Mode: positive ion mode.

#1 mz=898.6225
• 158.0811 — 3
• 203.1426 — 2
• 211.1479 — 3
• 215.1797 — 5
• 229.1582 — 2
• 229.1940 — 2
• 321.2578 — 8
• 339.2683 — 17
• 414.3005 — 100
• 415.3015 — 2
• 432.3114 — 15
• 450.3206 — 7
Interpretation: Unknown. Elutes at 525 s.

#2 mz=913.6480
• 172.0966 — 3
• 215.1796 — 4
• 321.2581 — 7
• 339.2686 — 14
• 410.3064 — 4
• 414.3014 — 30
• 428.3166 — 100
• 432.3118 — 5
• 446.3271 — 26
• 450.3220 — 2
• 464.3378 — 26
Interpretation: No confident match or formula. Elutes at 525 s.

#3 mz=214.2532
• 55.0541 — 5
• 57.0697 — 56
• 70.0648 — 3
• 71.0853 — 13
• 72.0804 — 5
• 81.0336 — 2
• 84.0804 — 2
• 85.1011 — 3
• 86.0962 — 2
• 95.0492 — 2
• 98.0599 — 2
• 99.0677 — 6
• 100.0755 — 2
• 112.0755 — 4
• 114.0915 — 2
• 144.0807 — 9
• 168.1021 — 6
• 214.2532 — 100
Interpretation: Ion formula C14H32N+; adduct and structure open. Likely class: Organonitrogen compounds. Elutes at 524 s.
Peak formulas, by exact mass: 214.2532: precursor; 86.0962: C5H12N+; 85.1011: C6H13+; 72.0804: C4H10N+; 71.0853: C5H11+; 57.0697: C4H9+; 55.0541: C4H7+

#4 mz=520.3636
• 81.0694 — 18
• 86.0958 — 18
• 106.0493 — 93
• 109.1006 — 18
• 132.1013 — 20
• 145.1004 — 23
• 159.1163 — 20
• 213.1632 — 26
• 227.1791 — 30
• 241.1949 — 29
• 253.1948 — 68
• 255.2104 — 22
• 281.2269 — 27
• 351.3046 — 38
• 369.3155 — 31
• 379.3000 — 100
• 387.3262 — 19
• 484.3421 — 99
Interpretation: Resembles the [M+H-H2O]+ spectrum of Ser-CA (CC(CCC(=O)NC(CO)C(=O)O)C1CCC2C3C(O)CC4CC(O)CCC4(C)C3CC(O)C12C, m/z 478.3163); the precursor differs by +C3H6. (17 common, 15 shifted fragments) Ion formula C30H50NO6+. Treat the relationship as a lead only. Elutes at 524 s.
Peak formulas, by exact mass: 484.3421: C30H46NO4+; 379.3000: C27H39O+; 351.3046: C26H39+; 281.2269: C21H29+; 255.2104: C19H27+; 253.1948: C19H25+; 241.1949: C18H25+; 227.1791: C17H23+; 213.1632: C16H21+; 159.1163: C12H15+; 145.1004: C11H13+; 109.1006: C8H13+; 106.0493: C3H8NO3+; 81.0694: C6H9+

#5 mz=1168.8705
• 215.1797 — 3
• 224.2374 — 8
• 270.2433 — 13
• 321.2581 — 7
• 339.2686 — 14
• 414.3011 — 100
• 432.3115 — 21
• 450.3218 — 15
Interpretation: No annotation. Elutes at 526 s.

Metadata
Source: Burkholderia
MS platform: Orbitrap ID-X
Run details: method: Orbitrap ID-X LC-MS/MS; extract: butanol; medium: 2S4G
Dataset: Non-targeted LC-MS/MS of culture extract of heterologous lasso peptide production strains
